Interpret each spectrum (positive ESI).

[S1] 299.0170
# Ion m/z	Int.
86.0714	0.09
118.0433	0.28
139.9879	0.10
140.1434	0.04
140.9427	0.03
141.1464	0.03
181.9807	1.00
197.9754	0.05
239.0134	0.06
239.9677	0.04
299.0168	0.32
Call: Unassigned. Observed at 31 s.

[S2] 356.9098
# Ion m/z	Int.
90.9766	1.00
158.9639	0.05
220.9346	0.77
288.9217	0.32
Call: Not annotated. Observed at 219 s.

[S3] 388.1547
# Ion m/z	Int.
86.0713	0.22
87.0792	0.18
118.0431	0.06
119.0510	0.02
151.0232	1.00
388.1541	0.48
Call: Unknown. Observed at 259 s.

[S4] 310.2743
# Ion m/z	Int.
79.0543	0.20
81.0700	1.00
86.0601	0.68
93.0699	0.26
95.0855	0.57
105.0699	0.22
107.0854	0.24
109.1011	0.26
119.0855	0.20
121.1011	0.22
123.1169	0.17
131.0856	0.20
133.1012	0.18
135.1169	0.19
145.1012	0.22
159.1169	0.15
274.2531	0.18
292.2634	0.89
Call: Ion formula C19H36NO2+; adduct and structure open. (p = 1.00). Observed at 264 s.
Annotated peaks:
  79.0543: C6H7+
  81.0700: C6H9+
  86.0601: C4H8NO+
  93.0699: C7H9+
  95.0855: C7H11+
  105.0699: C8H9+
  107.0854: C8H11+
  109.1011: C8H13+
  119.0855: C9H11+
  121.1011: C9H13+
  123.1169: C9H15+
  131.0856: C10H11+
  133.1012: C10H13+
  135.1169: C10H15+
  145.1012: C11H13+
  159.1169: C12H15+
  274.2531: C19H32N+ loss of 2 H2O
  292.2634: C19H34NO+ loss of H2O

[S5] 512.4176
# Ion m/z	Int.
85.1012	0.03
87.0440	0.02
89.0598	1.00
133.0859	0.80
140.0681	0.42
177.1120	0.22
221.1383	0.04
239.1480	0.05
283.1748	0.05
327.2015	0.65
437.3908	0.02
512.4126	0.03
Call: Likely formula C26H54O8 ([M+NH4]+, ion C26H58NO8+). Likely class: Organooxygen compounds. (p = 0.94). Observed at 318 s.
Annotated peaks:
  89.0598: C4H9O2+
  133.0859: C6H13O3+
  177.1120: C8H17O4+
  239.1480: C10H23O6+
  283.1748: C12H27O7+
  327.2015: C14H31O8+
  512.4126: C26H58NO8+ (precursor)
Structure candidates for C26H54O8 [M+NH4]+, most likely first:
  0.30 Dodecylheptaglycol, CCCCCCCCCCCCOCCOCCOCCOCCOCCOCCOCCO
  0.05 CCCCCCCCCCC(C)OCCOCCOCCOCCOCCOCCOCCO (in silico)
  0.65 none of these

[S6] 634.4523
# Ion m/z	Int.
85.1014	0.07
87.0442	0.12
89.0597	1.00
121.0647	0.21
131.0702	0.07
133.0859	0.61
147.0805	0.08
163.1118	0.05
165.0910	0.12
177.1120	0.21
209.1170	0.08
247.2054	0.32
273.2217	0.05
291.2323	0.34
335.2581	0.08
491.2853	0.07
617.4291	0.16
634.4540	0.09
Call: Putatively Nonoxynol-9 (C33H60O10, [M+NH4]+): CCCCCCCCCc1ccc(OCCOCCOCCOCCOCCOCCOCCOCCOCCO)cc1. (Benzenoids / Phenol ethers). Observed at 323 s.
Annotated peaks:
  85.1014: C6H13+ (*CCCCCC)
  87.0442: C4H7O2+
  89.0597: C4H9O2+ (*CCOCCO)
  121.0647: C8H9O+
  131.0702: C6H11O3+
  133.0859: C6H13O3+ (*CCOCCOCCO)
  147.0805: C10H11O+
  163.1118: C11H15O+
  165.0910: C10H13O2+
  177.1120: C8H17O4+ (*CCOCCOCCOCCO)
  209.1170: C12H17O3+
  247.2054: C17H27O+ (*CCOc1ccc(CCCCCCCCC)cc1)
  273.2217: C19H29O+
  291.2323: C19H31O2+ (*CCOCCOc1ccc(CCCCCCCCC)cc1)
  335.2581: C21H35O3+ (*CCOCCOCCOc1ccc(CCCCCCCCC)cc1)
  491.2853: C24H43O10+ (*c1ccc(OCCOCCOCCOCCOCCOCCOCCOCCOCCO)cc1)
  617.4291: C33H61O10+ loss of NH3
  634.4540: C33H64NO10+ (precursor)

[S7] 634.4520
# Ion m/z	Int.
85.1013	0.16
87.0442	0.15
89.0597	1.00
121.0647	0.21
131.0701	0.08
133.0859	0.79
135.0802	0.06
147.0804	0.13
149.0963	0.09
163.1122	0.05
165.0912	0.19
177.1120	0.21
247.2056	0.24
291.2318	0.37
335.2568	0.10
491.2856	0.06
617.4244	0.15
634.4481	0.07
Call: Nonoxynol-9, C33H60O10, [M+NH4]+, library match (level 2). SMILES CCCCCCCCCc1ccc(OCCOCCOCCOCCOCCOCCOCCOCCOCCO)cc1. Compound class: Benzenoids > Phenol ethers. Observed at 334 s.
Annotated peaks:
  85.1013: C6H13+ (*CCCCCC)
  87.0442: C4H7O2+
  89.0597: C4H9O2+ (*CCOCCO)
  121.0647: C8H9O+
  131.0701: C6H11O3+
  133.0859: C6H13O3+ (*CCOCCOCCO)
  135.0802: C9H11O+
  147.0804: C10H11O+
  149.0963: C10H13O+
  163.1122: C11H15O+
  165.0912: C10H13O2+
  177.1120: C8H17O4+ (*CCOCCOCCOCCO)
  247.2056: C17H27O+ (*CCOc1ccc(CCCCCCCCC)cc1)
  291.2318: C19H31O2+ (*CCOCCOc1ccc(CCCCCCCCC)cc1)
  335.2568: C21H35O3+ (*CCOCCOCCOc1ccc(CCCCCCCCC)cc1)
  491.2856: C24H43O10+ (*c1ccc(OCCOCCOCCOCCOCCOCCOCCOCCOCCO)cc1)
  617.4244: C33H61O10+ loss of NH3
  634.4481: C33H64NO10+ (precursor)

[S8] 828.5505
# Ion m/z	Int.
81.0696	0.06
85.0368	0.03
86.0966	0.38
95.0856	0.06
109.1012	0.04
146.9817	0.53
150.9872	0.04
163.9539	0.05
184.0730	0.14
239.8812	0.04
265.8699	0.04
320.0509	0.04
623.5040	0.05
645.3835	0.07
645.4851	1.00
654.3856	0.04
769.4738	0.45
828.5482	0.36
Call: Likely formula C46H80NO8P ([M+Na]+, ion C46H80NNaO8P+). Likely class: Glycerophospholipids. (p = 0.94). Observed at 336 s.
Annotated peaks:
  81.0696: C6H9+
  86.0966: C5H12N+
  95.0856: C7H11+
  146.9817: C2H5NaO4P+
  654.3856: C36H58NNaO6P+
  769.4738: C43H71NaO8P+ loss of C3H9N
  828.5482: C46H80NNaO8P+ (precursor)

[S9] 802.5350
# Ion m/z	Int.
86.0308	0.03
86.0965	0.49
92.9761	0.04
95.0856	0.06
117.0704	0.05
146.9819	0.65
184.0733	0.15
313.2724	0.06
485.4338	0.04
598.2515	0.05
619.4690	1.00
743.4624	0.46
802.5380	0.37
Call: Likely formula C44H78NO8P ([M+Na]+, ion C44H78NNaO8P+). Likely class: Glycerophospholipids. (p = 0.94). Observed at 355 s.
Annotated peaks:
  86.0965: C5H12N+
  95.0856: C7H11+
  117.0704: C9H9+
  146.9819: C2H5NaO4P+
  313.2724: C19H37O3+
  743.4624: C41H69NaO8P+ loss of C3H9N
  802.5380: C44H78NNaO8P+ (precursor)

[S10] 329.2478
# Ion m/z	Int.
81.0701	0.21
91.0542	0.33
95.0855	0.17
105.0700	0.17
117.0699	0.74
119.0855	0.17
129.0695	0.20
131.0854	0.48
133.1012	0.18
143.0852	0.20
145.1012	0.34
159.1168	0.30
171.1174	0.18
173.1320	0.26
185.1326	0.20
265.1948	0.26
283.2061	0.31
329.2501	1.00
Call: Tentative: FA 22:6 (C22H32O2, [M+H]+). Compound class: fatty acid. Observed at 362 s.
Annotated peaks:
  81.0701: C6H9+
  91.0542: C7H7+
  95.0855: C7H11+
  105.0700: C8H9+
  117.0699: C9H9+
  119.0855: C9H11+
  129.0695: C10H9+
  131.0854: C10H11+
  133.1012: C10H13+
  143.0852: C11H11+
  145.1012: C11H13+
  159.1168: C12H15+
  171.1174: C13H15+
  173.1320: C13H17+
  185.1326: C14H17+
  329.2501: C22H33O2+ (precursor)

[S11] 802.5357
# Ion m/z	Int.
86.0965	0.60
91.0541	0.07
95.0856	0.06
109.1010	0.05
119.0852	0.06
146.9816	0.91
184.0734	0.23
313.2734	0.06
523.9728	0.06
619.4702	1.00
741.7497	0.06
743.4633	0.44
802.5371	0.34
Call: Likely formula C44H78NO8P ([M+Na]+, ion C44H78NNaO8P+). Likely class: Glycerophospholipids. (p = 0.94). Observed at 364 s.
Annotated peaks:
  86.0965: C5H12N+
  91.0541: C7H7+
  95.0856: C7H11+
  109.1010: C8H13+
  119.0852: C9H11+
  146.9816: C2H5NaO4P+
  313.2734: C19H37O3+
  743.4633: C41H69NaO8P+ loss of C3H9N
  802.5371: C44H78NNaO8P+ (precursor)

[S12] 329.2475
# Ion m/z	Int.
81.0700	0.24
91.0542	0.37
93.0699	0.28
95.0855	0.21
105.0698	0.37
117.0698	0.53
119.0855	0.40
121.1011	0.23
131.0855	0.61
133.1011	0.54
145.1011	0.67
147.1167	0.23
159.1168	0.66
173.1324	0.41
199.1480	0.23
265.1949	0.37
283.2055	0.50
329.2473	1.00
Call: Ion formula C22H33O2+; adduct and structure open. (p = 1.00). Observed at 367 s.
Annotated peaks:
  81.0700: C6H9+
  91.0542: C7H7+
  93.0699: C7H9+
  95.0855: C7H11+
  105.0698: C8H9+
  117.0698: C9H9+
  119.0855: C9H11+
  121.1011: C9H13+
  131.0855: C10H11+
  133.1011: C10H13+
  145.1011: C11H13+
  147.1167: C11H15+
  159.1168: C12H15+
  173.1324: C13H17+
  199.1480: C15H19+
  265.1949: C20H25+ loss of C2H8O2
  283.2055: C20H27O+ loss of C2H6O
  329.2473: C22H33O2+ (precursor)

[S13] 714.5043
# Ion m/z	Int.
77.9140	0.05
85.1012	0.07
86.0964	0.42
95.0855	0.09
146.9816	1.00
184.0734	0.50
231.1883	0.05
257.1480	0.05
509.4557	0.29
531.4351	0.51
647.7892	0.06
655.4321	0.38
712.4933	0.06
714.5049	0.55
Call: Likely formula C37H74NO8P ([M+Na]+, ion C37H74NNaO8P+). Likely class: Glycerophospholipids. (p = 0.97). Observed at 371 s.
Annotated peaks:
  85.1012: C6H13+
  86.0964: C5H12N+
  95.0855: C7H11+
  146.9816: C2H5NaO4P+
  655.4321: C34H65NaO8P+ loss of C3H9N
  714.5049: C37H74NNaO8P+ (precursor)

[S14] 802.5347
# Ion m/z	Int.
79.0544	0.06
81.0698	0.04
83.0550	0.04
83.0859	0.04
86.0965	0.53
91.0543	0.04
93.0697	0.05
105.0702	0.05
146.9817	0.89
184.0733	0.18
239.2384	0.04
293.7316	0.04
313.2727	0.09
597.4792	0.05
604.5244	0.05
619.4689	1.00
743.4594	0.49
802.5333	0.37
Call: Likely formula C44H78NO8P ([M+Na]+, ion C44H78NNaO8P+). Likely class: Glycerophospholipids. (p = 0.94). Observed at 372 s.
Annotated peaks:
  79.0544: C6H7+
  81.0698: C6H9+
  86.0965: C5H12N+
  93.0697: C7H9+
  105.0702: C8H9+
  146.9817: C2H5NaO4P+
  313.2727: C19H37O3+
  743.4594: C41H69NaO8P+ loss of C3H9N
  802.5333: C44H78NNaO8P+ (precursor)

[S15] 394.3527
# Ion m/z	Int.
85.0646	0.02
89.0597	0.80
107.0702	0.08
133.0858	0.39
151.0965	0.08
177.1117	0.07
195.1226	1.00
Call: Likely formula C21H44O5 ([M+NH4]+, ion C21H48NO5+). Likely class: Organooxygen compounds. (p = 0.98). Observed at 373 s.
Annotated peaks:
  107.0702: C4H11O3+
  151.0965: C6H15O4+
  195.1226: C8H19O5+
Structure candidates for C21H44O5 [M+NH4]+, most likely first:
  0.13 2-[2-[2-(2-tridecoxyethoxy)ethoxy]ethoxy]ethanol, CCCCCCCCCCCCCOCCOCCOCCOCCO
  0.06 2-[2-[2-(2-tridecan-7-yloxyethoxy)ethoxy]ethoxy]ethanol, CCCCCCC(CCCCCC)OCCOCCOCCOCCO
  0.04 CCCCCCCCCCCC(C)OCCOCCOCCOCCO (in silico)
  0.77 none of these

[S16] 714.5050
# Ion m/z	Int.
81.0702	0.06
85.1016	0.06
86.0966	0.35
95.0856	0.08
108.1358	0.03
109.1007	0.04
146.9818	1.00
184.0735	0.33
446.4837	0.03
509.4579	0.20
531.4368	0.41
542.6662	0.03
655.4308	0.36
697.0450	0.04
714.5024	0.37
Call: Likely formula C37H74NO8P ([M+Na]+, ion C37H74NNaO8P+). Likely class: Glycerophospholipids. (p = 0.97). Observed at 377 s.
Annotated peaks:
  81.0702: C6H9+
  85.1016: C6H13+
  86.0966: C5H12N+
  95.0856: C7H11+
  109.1007: C8H13+
  146.9818: C2H5NaO4P+
  509.4579: C32H61O4+
  531.4368: C32H60NaO4+
  655.4308: C34H65NaO8P+ loss of C3H9N
  714.5024: C37H74NNaO8P+ (precursor)

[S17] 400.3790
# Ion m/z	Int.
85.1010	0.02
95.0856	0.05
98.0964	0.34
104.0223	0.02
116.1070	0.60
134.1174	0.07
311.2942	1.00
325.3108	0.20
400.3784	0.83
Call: Likely formula C24H49NO3 ([M+H]+, ion C24H50NO3+). Likely class: Fatty Acyls. (p = 0.98). Observed at 379 s.
Annotated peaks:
  95.0856: C7H11+
  98.0964: C6H12N+
  116.1070: C6H14NO+
  134.1174: C6H16NO2+
  311.2942: C20H39O2+ loss of C4H11NO
  325.3108: C21H41O2+ loss of C3H9NO
  400.3784: C24H50NO3+ (precursor)
Structure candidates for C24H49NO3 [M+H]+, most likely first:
  0.17 N,N-bis(2-hydroxypropyl)octadecanamide, CCCCCCCCCCCCCCCCCC(=O)N(CC(C)O)CC(C)O
  0.83 none of these

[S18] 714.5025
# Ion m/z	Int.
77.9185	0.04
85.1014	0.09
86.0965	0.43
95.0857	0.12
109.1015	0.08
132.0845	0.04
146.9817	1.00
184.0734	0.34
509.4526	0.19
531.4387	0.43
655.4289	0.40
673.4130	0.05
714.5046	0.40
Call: Likely formula C37H74NO8P ([M+Na]+, ion C37H74NNaO8P+). Likely class: Glycerophospholipids. (p = 0.97). Observed at 381 s.
Annotated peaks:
  85.1014: C6H13+
  86.0965: C5H12N+
  95.0857: C7H11+
  109.1015: C8H13+
  146.9817: C2H5NaO4P+
  509.4526: C30H62NaO4+
  655.4289: C34H65NaO8P+ loss of C3H9N
  714.5046: C37H74NNaO8P+ (precursor)

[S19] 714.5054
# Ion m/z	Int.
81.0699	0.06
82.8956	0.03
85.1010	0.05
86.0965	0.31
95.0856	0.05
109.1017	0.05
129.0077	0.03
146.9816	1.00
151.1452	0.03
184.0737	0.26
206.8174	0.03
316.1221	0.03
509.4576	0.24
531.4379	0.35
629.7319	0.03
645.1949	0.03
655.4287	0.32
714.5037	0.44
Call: Likely formula C37H74NO8P ([M+Na]+, ion C37H74NNaO8P+). Likely class: Glycerophospholipids. (p = 0.97). Observed at 383 s.
Annotated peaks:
  81.0699: C6H9+
  85.1010: C6H13+
  86.0965: C5H12N+
  95.0856: C7H11+
  109.1017: C8H13+
  146.9816: C2H5NaO4P+
  509.4576: C32H61O4+
  655.4287: C34H65NaO8P+ loss of C3H9N
  714.5037: C37H74NNaO8P+ (precursor)

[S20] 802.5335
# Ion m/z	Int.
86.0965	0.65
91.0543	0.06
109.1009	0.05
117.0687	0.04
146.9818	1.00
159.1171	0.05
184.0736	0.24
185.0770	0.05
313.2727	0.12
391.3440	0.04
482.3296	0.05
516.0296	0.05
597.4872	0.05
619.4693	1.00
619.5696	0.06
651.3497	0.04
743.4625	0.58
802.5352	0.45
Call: Likely formula C44H78NO8P ([M+Na]+, ion C44H78NNaO8P+). Likely class: Glycerophospholipids. (p = 0.94). Observed at 388 s.
Annotated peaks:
  86.0965: C5H12N+
  91.0543: C7H7+
  109.1009: C8H13+
  146.9818: C2H5NaO4P+
  159.1171: C12H15+
  313.2727: C19H37O3+
  743.4625: C41H69NaO8P+ loss of C3H9N
  802.5352: C44H78NNaO8P+ (precursor)

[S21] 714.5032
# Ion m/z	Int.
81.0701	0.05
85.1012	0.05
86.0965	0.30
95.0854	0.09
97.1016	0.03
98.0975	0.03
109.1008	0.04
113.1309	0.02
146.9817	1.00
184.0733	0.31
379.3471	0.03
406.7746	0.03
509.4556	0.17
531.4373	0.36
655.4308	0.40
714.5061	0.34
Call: Likely formula C37H74NO8P ([M+Na]+, ion C37H74NNaO8P+). Likely class: Glycerophospholipids. (p = 0.97). Observed at 388 s.
Annotated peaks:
  81.0701: C6H9+
  85.1012: C6H13+
  86.0965: C5H12N+
  95.0854: C7H11+
  109.1008: C8H13+
  146.9817: C2H5NaO4P+
  531.4373: C32H60NaO4+
  655.4308: C34H65NaO8P+ loss of C3H9N
  714.5061: C37H74NNaO8P+ (precursor)

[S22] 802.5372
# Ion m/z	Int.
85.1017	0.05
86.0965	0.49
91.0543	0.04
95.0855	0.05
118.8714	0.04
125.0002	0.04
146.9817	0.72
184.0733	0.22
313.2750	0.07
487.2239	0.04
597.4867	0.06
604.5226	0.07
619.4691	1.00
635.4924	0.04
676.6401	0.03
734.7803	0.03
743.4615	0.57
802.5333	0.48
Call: Likely formula C44H78NO8P ([M+Na]+, ion C44H78NNaO8P+). Likely class: Glycerophospholipids. (p = 0.95). Observed at 392 s.
Annotated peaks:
  85.1017: C6H13+
  86.0965: C5H12N+
  95.0855: C7H11+
  146.9817: C2H5NaO4P+
  313.2750: C19H37O3+
  487.2239: C25H37NaO6P+
  743.4615: C41H69NaO8P+ loss of C3H9N
  802.5333: C44H78NNaO8P+ (precursor)

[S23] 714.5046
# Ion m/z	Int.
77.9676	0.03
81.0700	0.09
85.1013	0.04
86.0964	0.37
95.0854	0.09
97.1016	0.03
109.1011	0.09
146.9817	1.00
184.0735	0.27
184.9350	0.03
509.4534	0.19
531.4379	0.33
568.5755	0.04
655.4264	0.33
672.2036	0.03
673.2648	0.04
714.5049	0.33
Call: Likely formula C37H74NO8P ([M+Na]+, ion C37H74NNaO8P+). Likely class: Glycerophospholipids. (p = 0.97). Observed at 394 s.
Annotated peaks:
  81.0700: C6H9+
  85.1013: C6H13+
  86.0964: C5H12N+
  95.0854: C7H11+
  109.1011: C8H13+
  146.9817: C2H5NaO4P+
  509.4534: C30H62NaO4+
  714.5049: C37H74NNaO8P+ (precursor)

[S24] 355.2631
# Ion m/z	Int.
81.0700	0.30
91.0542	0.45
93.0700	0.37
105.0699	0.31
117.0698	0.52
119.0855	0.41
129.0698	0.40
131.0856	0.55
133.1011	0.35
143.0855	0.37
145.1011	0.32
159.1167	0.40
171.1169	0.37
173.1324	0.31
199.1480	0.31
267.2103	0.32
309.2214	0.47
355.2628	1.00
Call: Ion formula C24H35O2+; adduct and structure open. (p = 0.99). Observed at 395 s.
Annotated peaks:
  81.0700: C6H9+
  91.0542: C7H7+
  93.0700: C7H9+
  105.0699: C8H9+
  117.0698: C9H9+
  119.0855: C9H11+
  129.0698: C10H9+
  131.0856: C10H11+
  133.1011: C10H13+
  143.0855: C11H11+
  145.1011: C11H13+
  159.1167: C12H15+
  171.1169: C13H15+
  173.1324: C13H17+
  199.1480: C15H19+
  267.2103: C20H27+ loss of C4H8O2
  309.2214: C22H29O+ loss of C2H6O
  355.2628: C24H35O2+ (precursor)

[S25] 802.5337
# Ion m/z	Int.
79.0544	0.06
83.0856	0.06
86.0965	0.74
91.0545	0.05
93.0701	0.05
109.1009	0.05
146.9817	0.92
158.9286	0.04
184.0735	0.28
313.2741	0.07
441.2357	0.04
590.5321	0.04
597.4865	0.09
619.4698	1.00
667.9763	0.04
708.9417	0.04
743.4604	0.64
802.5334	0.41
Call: Likely formula C44H78NO8P ([M+Na]+, ion C44H78NNaO8P+). Likely class: Glycerophospholipids. (p = 0.94). Observed at 395 s.
Annotated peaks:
  79.0544: C6H7+
  83.0856: C6H11+
  86.0965: C5H12N+
  91.0545: C7H7+
  93.0701: C7H9+
  109.1009: C8H13+
  146.9817: C2H5NaO4P+
  313.2741: C19H37O3+
  743.4604: C41H69NaO8P+ loss of C3H9N
  802.5334: C44H78NNaO8P+ (precursor)

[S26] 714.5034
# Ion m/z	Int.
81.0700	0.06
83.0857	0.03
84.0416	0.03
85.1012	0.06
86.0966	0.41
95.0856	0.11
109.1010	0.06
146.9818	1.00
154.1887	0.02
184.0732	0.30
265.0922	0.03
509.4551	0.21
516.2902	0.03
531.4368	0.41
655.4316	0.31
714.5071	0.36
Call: Likely formula C37H74NO8P ([M+Na]+, ion C37H74NNaO8P+). Likely class: Glycerophospholipids. (p = 0.97). Observed at 400 s.
Annotated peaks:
  81.0700: C6H9+
  85.1012: C6H13+
  86.0966: C5H12N+
  95.0856: C7H11+
  109.1010: C8H13+
  146.9818: C2H5NaO4P+
  531.4368: C32H60NaO4+
  655.4316: C34H65NaO8P+ loss of C3H9N
  714.5071: C37H74NNaO8P+ (precursor)

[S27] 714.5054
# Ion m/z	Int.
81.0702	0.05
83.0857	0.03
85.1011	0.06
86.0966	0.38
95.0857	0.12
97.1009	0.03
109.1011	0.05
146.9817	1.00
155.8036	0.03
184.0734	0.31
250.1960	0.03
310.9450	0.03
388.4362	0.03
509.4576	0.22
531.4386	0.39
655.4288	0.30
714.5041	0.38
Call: Likely formula C37H74NO8P ([M+Na]+, ion C37H74NNaO8P+). Likely class: Glycerophospholipids. (p = 0.97). Observed at 400 s.
Annotated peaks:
  81.0702: C6H9+
  85.1011: C6H13+
  86.0966: C5H12N+
  95.0857: C7H11+
  109.1011: C8H13+
  146.9817: C2H5NaO4P+
  509.4576: C32H61O4+
  655.4288: C34H65NaO8P+ loss of C3H9N
  714.5041: C37H74NNaO8P+ (precursor)

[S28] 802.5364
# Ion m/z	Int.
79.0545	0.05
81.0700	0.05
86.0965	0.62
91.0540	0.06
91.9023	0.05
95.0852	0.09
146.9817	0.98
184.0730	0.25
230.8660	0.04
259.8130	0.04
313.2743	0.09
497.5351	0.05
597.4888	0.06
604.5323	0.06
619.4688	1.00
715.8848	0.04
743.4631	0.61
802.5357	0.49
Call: Likely formula C44H78NO8P ([M+Na]+, ion C44H78NNaO8P+). Likely class: Glycerophospholipids. (p = 0.94). Observed at 401 s.
Annotated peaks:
  79.0545: C6H7+
  81.0700: C6H9+
  86.0965: C5H12N+
  91.0540: C7H7+
  95.0852: C7H11+
  146.9817: C2H5NaO4P+
  313.2743: C19H37O3+
  743.4631: C41H69NaO8P+ loss of C3H9N
  802.5357: C44H78NNaO8P+ (precursor)

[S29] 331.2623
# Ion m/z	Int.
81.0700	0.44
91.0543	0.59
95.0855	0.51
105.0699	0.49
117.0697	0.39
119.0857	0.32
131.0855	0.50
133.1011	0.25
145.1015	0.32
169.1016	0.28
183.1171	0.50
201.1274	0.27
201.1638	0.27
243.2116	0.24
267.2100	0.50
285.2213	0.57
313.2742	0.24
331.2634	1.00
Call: Ion formula C22H35O2+; adduct and structure open. Likely class: Fatty Acyls. (p = 1.00). Observed at 402 s.
Annotated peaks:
  81.0700: C6H9+
  91.0543: C7H7+
  95.0855: C7H11+
  105.0699: C8H9+
  117.0697: C9H9+
  119.0857: C9H11+
  131.0855: C10H11+
  133.1011: C10H13+
  145.1015: C11H13+
  169.1016: C13H13+
  201.1274: C14H17O+
  201.1638: C15H21+
  243.2116: C18H27+ loss of C4H8O2
  267.2100: C20H27+ loss of C2H8O2
  285.2213: C20H29O+ loss of C2H6O
  331.2634: C22H35O2+ (precursor)

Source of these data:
Source: Tunicata
Acquired on: Q Exactive
Preparation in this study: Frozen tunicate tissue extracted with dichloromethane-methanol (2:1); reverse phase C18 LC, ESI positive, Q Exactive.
Material: tunicate tissue
Method: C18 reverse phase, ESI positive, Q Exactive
Strain: Didemnum sp - Orange
Extract: dichloromethane-methanol (2:1)
Title: IIN OSU South African Tunicate samples curated
